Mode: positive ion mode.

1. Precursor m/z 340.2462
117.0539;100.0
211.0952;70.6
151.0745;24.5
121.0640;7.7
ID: Ion formula C19H34NO4+; adduct and structure open. Class: Benzene and substituted derivatives. (p = 1.00). Eluted at 644 s.
Peaks:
117.0539: C5H9O3+
121.0640: C8H9O+
151.0745: C9H11O2+
211.0952: C11H15O4+

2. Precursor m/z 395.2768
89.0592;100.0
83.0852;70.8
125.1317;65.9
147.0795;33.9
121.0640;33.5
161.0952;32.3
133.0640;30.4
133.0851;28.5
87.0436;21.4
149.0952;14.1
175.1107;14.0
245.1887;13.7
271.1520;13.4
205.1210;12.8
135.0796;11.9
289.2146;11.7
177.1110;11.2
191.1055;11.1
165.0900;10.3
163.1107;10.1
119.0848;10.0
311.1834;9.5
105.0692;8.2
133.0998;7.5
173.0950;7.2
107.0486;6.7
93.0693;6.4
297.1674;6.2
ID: Ion formula C23H39O5+; adduct and structure open. (p = 0.97). Eluted at 624 s.
Peaks:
83.0852: C6H11+
87.0436: C4H7O2+
93.0693: C7H9+
105.0692: C8H9+
107.0486: C7H7O+
119.0848: C9H11+
121.0640: C8H9O+
125.1317: C9H17+
133.0640: C9H9O+
133.0998: C10H13+
135.0796: C9H11O+
147.0795: C10H11O+
149.0952: C10H13O+
161.0952: C11H13O+
163.1107: C11H15O+
165.0900: C10H13O2+
173.0950: C12H13O+
175.1107: C12H15O+
191.1055: C12H15O2+
205.1210: C13H17O2+
245.1887: C17H25O+
271.1520: C14H23O5+
289.2146: C19H29O2+
297.1674: C16H25O5+
311.1834: C17H27O5+

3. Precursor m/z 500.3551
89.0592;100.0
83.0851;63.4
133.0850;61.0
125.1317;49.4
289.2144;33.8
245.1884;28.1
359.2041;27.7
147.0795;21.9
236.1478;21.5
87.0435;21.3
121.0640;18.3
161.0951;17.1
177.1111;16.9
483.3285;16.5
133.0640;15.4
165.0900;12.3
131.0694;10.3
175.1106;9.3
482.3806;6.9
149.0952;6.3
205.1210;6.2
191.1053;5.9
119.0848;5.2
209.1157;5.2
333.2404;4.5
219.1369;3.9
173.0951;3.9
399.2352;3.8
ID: Ion formula C27H50NO7+; adduct and structure open. Class: Benzene and substituted derivatives. (p = 0.99). Eluted at 624 s.
Peaks:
83.0851: C6H11+
87.0435: C4H7O2+
119.0848: C9H11+
121.0640: C8H9O+
125.1317: C9H17+
131.0694: C6H11O3+
133.0640: C9H9O+
147.0795: C10H11O+
149.0952: C10H13O+
161.0951: C11H13O+
165.0900: C10H13O2+
175.1106: C12H15O+
191.1053: C12H15O2+
205.1210: C13H17O2+
209.1157: C12H17O3+
236.1478: C10H22NO5+
245.1884: C17H25O+
359.2041: C18H31O7+
483.3285: C27H47O7+

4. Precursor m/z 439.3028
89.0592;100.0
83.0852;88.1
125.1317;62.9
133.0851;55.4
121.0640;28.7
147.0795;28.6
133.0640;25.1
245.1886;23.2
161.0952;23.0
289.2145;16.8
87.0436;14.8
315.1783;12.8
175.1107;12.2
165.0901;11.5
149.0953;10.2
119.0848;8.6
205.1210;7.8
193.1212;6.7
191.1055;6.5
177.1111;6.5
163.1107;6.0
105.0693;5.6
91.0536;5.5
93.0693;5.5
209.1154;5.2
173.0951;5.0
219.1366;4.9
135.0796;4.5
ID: Ion formula C25H43O6+; adduct and structure open. (p = 0.99). Eluted at 625 s.
Peaks:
83.0852: C6H11+
87.0436: C4H7O2+
91.0536: C7H7+
93.0693: C7H9+
105.0693: C8H9+
119.0848: C9H11+
121.0640: C8H9O+
125.1317: C9H17+
133.0640: C9H9O+
135.0796: C9H11O+
147.0795: C10H11O+
149.0953: C10H13O+
161.0952: C11H13O+
163.1107: C11H15O+
165.0901: C10H13O2+
173.0951: C12H13O+
175.1107: C12H15O+
191.1055: C12H15O2+
193.1212: C12H17O2+
205.1210: C13H17O2+
209.1154: C12H17O3+
219.1366: C14H19O2+
245.1886: C17H25O+
289.2145: C19H29O2+
315.1783: C16H27O6+

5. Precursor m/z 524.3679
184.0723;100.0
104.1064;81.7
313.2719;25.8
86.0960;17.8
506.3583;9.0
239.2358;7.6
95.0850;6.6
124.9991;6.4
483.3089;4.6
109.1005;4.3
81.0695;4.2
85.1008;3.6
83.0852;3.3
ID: Lipid: LPC 18:0 (C26H54NO7P, [M+H]+). Eluted at 629 s.
Peaks:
81.0695: C6H9+
86.0960: C5H12N+
95.0850: C7H11+
104.1064: C5H14NO+
109.1005: C8H13+
124.9991: C2H6O4P+
184.0723: C5H15NO4P+
239.2358: C16H31O+
313.2719: C19H37O3+
506.3583: C26H53NO6P+

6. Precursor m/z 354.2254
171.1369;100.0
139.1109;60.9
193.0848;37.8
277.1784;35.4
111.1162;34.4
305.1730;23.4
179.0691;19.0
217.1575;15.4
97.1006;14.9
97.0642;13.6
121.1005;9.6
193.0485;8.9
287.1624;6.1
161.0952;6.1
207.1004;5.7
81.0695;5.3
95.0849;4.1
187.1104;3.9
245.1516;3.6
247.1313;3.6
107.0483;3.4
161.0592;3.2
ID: Ion formula C19H32NO5+; adduct and structure open. (p = 0.99). Eluted at 622 s.
Peaks:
81.0695: C6H9+
95.0849: C7H11+
97.0642: C6H9O+
97.1006: C7H13+
111.1162: C8H15+
121.1005: C9H13+
139.1109: C9H15O+
161.0952: C11H13O+
171.1369: C10H19O2+
179.0691: C10H11O3+
193.0485: C10H9O4+
193.0848: C11H13O3+
207.1004: C12H15O3+
217.1575: C15H21O+
277.1784: C17H25O3+
287.1624: C18H23O3+
305.1730: C18H25O4+

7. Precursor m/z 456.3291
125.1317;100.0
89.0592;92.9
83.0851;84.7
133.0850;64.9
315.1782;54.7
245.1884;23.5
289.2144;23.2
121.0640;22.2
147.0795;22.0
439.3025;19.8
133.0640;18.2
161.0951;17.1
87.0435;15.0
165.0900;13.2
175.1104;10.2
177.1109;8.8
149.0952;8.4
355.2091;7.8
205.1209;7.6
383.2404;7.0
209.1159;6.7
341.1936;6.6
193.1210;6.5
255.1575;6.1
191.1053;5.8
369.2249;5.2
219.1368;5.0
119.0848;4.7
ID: Likely formula C25H42O6 ([M+NH4]+, ion C25H46NO6+). Class: Benzene and substituted derivatives. (p = 0.99). Eluted at 626 s.
Peaks:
83.0851: C6H11+
87.0435: C4H7O2+
119.0848: C9H11+
121.0640: C8H9O+
125.1317: C9H17+
133.0640: C9H9O+
147.0795: C10H11O+
149.0952: C10H13O+
161.0951: C11H13O+
165.0900: C10H13O2+
175.1104: C12H15O+
191.1053: C12H15O2+
193.1210: C12H17O2+
205.1209: C13H17O2+
209.1159: C12H17O3+
219.1368: C14H19O2+
245.1884: C17H25O+
255.1575: C14H23O4+
315.1782: C16H27O6+
341.1936: C18H29O6+
355.2091: C19H31O6+
369.2249: C20H33O6+
383.2404: C21H35O6+
439.3025: C25H43O6+

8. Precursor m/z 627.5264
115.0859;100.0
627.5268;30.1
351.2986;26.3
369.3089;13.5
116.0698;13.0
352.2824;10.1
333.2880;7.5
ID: Likely formula C36H70N2O6 ([M+H]+, ion C36H71N2O6+). Class: Carboxylic acids and derivatives. (p = 0.91). Eluted at 632 s.
Peaks:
115.0859: C5H11N2O+
116.0698: C5H10NO2+
333.2880: C21H37N2O+
351.2986: C21H39N2O2+
352.2824: C21H38NO3+
369.3089: C21H41N2O3+
627.5268: C36H71N2O6+ precursor

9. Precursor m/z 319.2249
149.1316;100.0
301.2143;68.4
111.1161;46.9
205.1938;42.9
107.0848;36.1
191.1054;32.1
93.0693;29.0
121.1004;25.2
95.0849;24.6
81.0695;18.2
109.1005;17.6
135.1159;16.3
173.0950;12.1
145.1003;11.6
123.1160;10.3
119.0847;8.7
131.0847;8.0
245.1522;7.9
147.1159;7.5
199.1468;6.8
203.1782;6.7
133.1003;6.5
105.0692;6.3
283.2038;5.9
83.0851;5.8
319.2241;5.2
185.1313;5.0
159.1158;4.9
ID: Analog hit: FA 18:3;O | [M+H-H2O]+ | delta +42.0106 | +C2H2O. (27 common, 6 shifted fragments) Ion formula C20H31O3+. The scaffold is a hypothesis. Eluted at 640 s.
Peaks:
81.0695: C6H9+
83.0851: C6H11+
93.0693: C7H9+
95.0849: C7H11+
105.0692: C8H9+
107.0848: C8H11+
109.1005: C8H13+
119.0847: C9H11+
121.1004: C9H13+
123.1160: C9H15+
131.0847: C10H11+
133.1003: C10H13+
135.1159: C10H15+
145.1003: C11H13+
147.1159: C11H15+
149.1316: C11H17+
159.1158: C12H15+
173.0950: C12H13O+
185.1313: C14H17+
191.1054: C12H15O2+
199.1468: C15H19+
245.1522: C16H21O2+
283.2038: C20H27O+
301.2143: C20H29O2+
319.2241: C20H31O3+ precursor

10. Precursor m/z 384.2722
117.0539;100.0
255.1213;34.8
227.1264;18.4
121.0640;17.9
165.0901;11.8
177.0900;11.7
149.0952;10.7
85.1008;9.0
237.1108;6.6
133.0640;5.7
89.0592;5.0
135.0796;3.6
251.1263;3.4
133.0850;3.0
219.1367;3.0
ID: Likely formula C21H34O5 ([M+NH4]+, ion C21H38NO5+). Class: Benzene and substituted derivatives. (p = 0.96). Eluted at 643 s.
Peaks:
85.1008: C6H13+
117.0539: C5H9O3+
121.0640: C8H9O+
133.0640: C9H9O+
149.0952: C10H13O+
165.0901: C10H13O2+
177.0900: C11H13O2+
227.1264: C12H19O4+
255.1213: C13H19O5+
Possible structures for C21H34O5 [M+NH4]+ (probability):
COC(=O)COCCOCCOc1ccc(C(C)(C)CC(C)(C)C)cc1 (in silico): 17%
other: 83%

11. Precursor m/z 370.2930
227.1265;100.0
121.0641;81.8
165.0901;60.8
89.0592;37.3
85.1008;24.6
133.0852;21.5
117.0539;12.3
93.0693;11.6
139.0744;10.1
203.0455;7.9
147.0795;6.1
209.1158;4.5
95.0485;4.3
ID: Likely formula C21H36O4 ([M+NH4]+, ion C21H40NO4+). Class: Phenol ethers. (p = 0.99). Eluted at 642 s.
Peaks:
85.1008: C6H13+
93.0693: C7H9+
95.0485: C6H7O+
117.0539: C5H9O3+
121.0641: C8H9O+
139.0744: C8H11O2+
147.0795: C10H11O+
165.0901: C10H13O2+
227.1265: C12H19O4+
Possible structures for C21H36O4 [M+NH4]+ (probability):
CCCCCCC(C)(C)c1ccc(OCCOCCOCCO)cc1: 29%
other: 71%

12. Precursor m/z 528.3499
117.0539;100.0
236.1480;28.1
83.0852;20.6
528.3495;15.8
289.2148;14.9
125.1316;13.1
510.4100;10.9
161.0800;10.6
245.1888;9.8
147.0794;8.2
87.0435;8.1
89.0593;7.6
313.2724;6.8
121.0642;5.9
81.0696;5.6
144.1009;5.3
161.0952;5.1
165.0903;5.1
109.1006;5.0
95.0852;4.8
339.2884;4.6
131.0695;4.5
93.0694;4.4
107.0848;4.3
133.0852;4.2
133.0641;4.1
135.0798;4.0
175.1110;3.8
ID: Ion formula C28H50NO8+; adduct and structure open. (p = 0.99). Eluted at 646 s.
Peaks:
81.0696: C6H9+
83.0852: C6H11+
87.0435: C4H7O2+
93.0694: C7H9+
95.0852: C7H11+
107.0848: C8H11+
109.1006: C8H13+
117.0539: C5H9O3+
121.0642: C8H9O+
125.1316: C9H17+
131.0695: C6H11O3+
133.0641: C9H9O+
147.0794: C10H11O+
161.0800: C7H13O4+
161.0952: C11H13O+
165.0903: C10H13O2+
236.1480: C10H22NO5+
245.1888: C17H25O+
289.2148: C19H29O2+
313.2724: C19H37O3+
528.3495: C28H50NO8+ precursor

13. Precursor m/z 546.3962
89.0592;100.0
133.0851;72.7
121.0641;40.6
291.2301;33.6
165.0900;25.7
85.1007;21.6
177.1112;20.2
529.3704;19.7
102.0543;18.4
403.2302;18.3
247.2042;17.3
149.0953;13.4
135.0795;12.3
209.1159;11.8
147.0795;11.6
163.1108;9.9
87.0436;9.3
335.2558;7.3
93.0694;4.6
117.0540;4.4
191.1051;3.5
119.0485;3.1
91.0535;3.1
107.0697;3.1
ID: Ion formula C29H56NO8+; adduct and structure open. Class: Benzene and substituted derivatives. (p = 1.00). Eluted at 633 s.
Peaks:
85.1007: C6H13+
87.0436: C4H7O2+
93.0694: C7H9+
117.0540: C5H9O3+
121.0641: C8H9O+
135.0795: C9H11O+
147.0795: C10H11O+
149.0953: C10H13O+
163.1108: C11H15O+
165.0900: C10H13O2+
209.1159: C12H17O3+
247.2042: C17H27O+
291.2301: C19H31O2+
403.2302: C20H35O8+
529.3704: C29H53O8+

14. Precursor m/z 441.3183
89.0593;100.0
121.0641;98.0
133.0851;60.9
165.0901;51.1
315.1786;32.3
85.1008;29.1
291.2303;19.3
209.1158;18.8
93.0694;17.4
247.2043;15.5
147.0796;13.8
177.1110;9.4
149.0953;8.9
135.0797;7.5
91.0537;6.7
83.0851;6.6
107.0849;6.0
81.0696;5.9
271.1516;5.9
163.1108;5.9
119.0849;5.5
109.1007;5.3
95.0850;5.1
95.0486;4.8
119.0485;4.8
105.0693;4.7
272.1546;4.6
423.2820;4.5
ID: Ion formula C25H45O6+; adduct and structure open. Class: Benzene and substituted derivatives. (p = 0.99). Eluted at 634 s.
Peaks:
81.0696: C6H9+
83.0851: C6H11+
85.1008: C6H13+
91.0537: C7H7+
93.0694: C7H9+
95.0486: C6H7O+
95.0850: C7H11+
105.0693: C8H9+
107.0849: C8H11+
109.1007: C8H13+
119.0485: C8H7O+
119.0849: C9H11+
121.0641: C8H9O+
135.0797: C9H11O+
147.0796: C10H11O+
149.0953: C10H13O+
163.1108: C11H15O+
165.0901: C10H13O2+
209.1158: C12H17O3+
247.2043: C17H27O+
271.1516: C14H23O5+
291.2303: C19H31O2+
315.1786: C16H27O6+

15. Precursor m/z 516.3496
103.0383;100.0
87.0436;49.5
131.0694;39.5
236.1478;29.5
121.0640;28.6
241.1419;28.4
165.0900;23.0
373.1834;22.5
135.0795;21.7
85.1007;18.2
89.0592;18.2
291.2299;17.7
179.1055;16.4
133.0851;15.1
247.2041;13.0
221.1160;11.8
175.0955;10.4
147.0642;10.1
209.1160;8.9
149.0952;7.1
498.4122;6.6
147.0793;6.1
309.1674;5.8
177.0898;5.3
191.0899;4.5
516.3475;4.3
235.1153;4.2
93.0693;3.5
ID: Ion formula C27H50NO8+; adduct and structure open. (p = 0.99). Eluted at 631 s.
Peaks:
85.1007: C6H13+
87.0436: C4H7O2+
103.0383: C4H7O3+
121.0640: C8H9O+
131.0694: C6H11O3+
135.0795: C9H11O+
147.0642: C6H11O4+
147.0793: C10H11O+
149.0952: C10H13O+
165.0900: C10H13O2+
175.0955: C8H15O4+
177.0898: C11H13O2+
179.1055: C11H15O2+
191.0899: C8H15O5+
209.1160: C12H17O3+
221.1160: C13H17O3+
235.1153: C10H19O6+
236.1478: C10H22NO5+
241.1419: C13H21O4+
247.2041: C17H27O+
291.2299: C19H31O2+
373.1834: C18H29O8+
516.3475: C27H50NO8+ precursor

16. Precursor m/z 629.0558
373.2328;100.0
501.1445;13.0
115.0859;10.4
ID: Unassigned. Eluted at 643 s.

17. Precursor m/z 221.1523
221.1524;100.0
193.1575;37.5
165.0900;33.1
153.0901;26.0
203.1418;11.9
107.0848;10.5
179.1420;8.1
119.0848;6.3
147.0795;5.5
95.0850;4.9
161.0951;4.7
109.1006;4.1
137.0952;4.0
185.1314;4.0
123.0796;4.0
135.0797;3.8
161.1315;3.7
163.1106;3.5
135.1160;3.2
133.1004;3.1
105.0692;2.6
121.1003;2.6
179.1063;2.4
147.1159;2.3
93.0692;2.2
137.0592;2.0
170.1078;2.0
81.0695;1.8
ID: Likely formula C14H20O2 ([M+H]+, ion C14H21O2+). (p = 0.95). Eluted at 623 s.
Peaks:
81.0695: C6H9+
93.0692: C7H9+
95.0850: C7H11+
105.0692: C8H9+
107.0848: C8H11+
109.1006: C8H13+
119.0848: C9H11+
121.1003: C9H13+
123.0796: C8H11O+
133.1004: C10H13+
135.0797: C9H11O+
135.1160: C10H15+
137.0592: C8H9O2+
137.0952: C9H13O+
147.0795: C10H11O+
147.1159: C11H15+
153.0901: C9H13O2+
161.0951: C11H13O+
161.1315: C12H17+
163.1106: C11H15O+
165.0900: C10H13O2+
179.1063: C11H15O2+
179.1420: C12H19O+
185.1314: C14H17+
193.1575: C13H21O+
203.1418: C14H19O+
221.1524: C14H21O2+ precursor

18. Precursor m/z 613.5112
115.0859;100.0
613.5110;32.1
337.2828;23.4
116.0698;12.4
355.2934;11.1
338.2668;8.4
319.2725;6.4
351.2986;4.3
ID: Likely formula C35H68N2O6 ([M+H]+, ion C35H69N2O6+). Class: Carboxylic acids and derivatives. (p = 0.97). Eluted at 624 s.
Peaks:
115.0859: C5H11N2O+
116.0698: C5H10NO2+
319.2725: C20H35N2O+
337.2828: C20H37N2O2+
338.2668: C20H36NO3+
351.2986: C21H39N2O2+
355.2934: C20H39N2O3+
613.5110: C35H69N2O6+ precursor
Possible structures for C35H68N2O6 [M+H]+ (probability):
CC(C)CCCCCCCCCC(O)CC(=O)OC(CCCCCCCCCC(C)C)CC(=O)NC(CCCN)C(=O)O (in silico): 13%
other: 87%

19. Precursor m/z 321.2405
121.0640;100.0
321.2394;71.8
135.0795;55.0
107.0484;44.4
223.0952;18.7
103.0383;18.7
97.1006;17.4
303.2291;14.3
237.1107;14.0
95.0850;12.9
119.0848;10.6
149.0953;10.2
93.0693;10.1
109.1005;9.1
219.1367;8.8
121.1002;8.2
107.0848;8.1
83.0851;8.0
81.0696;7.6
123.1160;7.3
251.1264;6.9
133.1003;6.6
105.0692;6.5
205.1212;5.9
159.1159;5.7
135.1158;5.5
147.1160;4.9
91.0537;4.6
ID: Ion formula C20H33O3+; adduct and structure open. (p = 0.99). Eluted at 625 s.
Peaks:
81.0696: C6H9+
83.0851: C6H11+
91.0537: C7H7+
93.0693: C7H9+
95.0850: C7H11+
97.1006: C7H13+
103.0383: C4H7O3+
105.0692: C8H9+
107.0484: C7H7O+
107.0848: C8H11+
109.1005: C8H13+
119.0848: C9H11+
121.0640: C8H9O+
121.1002: C9H13+
123.1160: C9H15+
133.1003: C10H13+
135.0795: C9H11O+
135.1158: C10H15+
147.1160: C11H15+
149.0953: C10H13O+
159.1159: C12H15+
205.1212: C13H17O2+
219.1367: C14H19O2+
303.2291: C20H31O2+
321.2394: C20H33O3+ precursor

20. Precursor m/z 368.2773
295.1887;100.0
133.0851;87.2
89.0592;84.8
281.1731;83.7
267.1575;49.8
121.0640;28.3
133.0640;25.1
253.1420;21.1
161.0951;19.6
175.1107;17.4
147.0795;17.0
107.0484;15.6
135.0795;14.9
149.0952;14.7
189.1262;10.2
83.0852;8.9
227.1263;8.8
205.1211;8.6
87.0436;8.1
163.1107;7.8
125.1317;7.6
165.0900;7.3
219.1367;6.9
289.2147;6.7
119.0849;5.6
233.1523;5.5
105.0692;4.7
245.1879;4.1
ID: Likely formula C21H34O4 ([M+NH4]+, ion C21H38NO4+). (p = 0.99). Eluted at 622 s.
Peaks:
83.0852: C6H11+
87.0436: C4H7O2+
105.0692: C8H9+
107.0484: C7H7O+
119.0849: C9H11+
121.0640: C8H9O+
125.1317: C9H17+
133.0640: C9H9O+
135.0795: C9H11O+
147.0795: C10H11O+
149.0952: C10H13O+
161.0951: C11H13O+
163.1107: C11H15O+
165.0900: C10H13O2+
175.1107: C12H15O+
189.1262: C13H17O+
227.1263: C12H19O4+
253.1420: C14H21O4+
267.1575: C15H23O4+
281.1731: C16H25O4+
289.2147: C19H29O2+
295.1887: C17H27O4+

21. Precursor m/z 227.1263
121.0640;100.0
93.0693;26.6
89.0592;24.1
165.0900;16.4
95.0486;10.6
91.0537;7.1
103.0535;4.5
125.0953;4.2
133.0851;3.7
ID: Ion formula C12H19O4+; adduct and structure open. Class: Phenol ethers. (p = 1.00). Eluted at 627 s.
Peaks:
89.0592: C4H9O2+
91.0537: C7H7+
93.0693: C7H9+
95.0486: C6H7O+
103.0535: C8H7+
121.0640: C8H9O+
125.0953: C8H13O+
165.0900: C10H13O2+

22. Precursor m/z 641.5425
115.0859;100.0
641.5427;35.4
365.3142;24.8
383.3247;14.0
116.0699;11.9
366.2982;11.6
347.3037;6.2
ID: Likely formula C37H72N2O6 ([M+H]+, ion C37H73N2O6+). Class: Carboxylic acids and derivatives. (p = 0.91). Eluted at 639 s.
Peaks:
115.0859: C5H11N2O+
116.0699: C5H10NO2+
347.3037: C22H39N2O+
365.3142: C22H41N2O2+
366.2982: C22H40NO3+
383.3247: C22H43N2O3+
641.5427: C37H73N2O6+ precursor
Possible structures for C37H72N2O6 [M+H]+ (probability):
CC(C)CCCCCCCCCCCC(CC(=O)NC(CCCN)C(=O)O)OC(=O)CC(O)CCCCCCCCCC(C)C (in silico): 12%
CC(C)CCCCCCCCCCCC(O)CC(=O)NC(CCCN)C(=O)OC(CCCCCCCCCC(C)C)CC(=O)O (in silico): 4%
other: 84%

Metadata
Source given for the study: environmental samples
MS platform: Q Exactive
Study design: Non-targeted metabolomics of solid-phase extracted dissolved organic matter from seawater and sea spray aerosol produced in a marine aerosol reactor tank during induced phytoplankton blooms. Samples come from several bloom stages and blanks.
Preparation in this study: PPL solid-phase extraction of seawater and aerosol samples, methanol elution, LC-MS on Q Exactive.
Material: seawater dissolved organic matter
Extract: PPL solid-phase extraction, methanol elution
Time: bloom 3
Study: IIN - MART2018 Sea Spray Aerosol
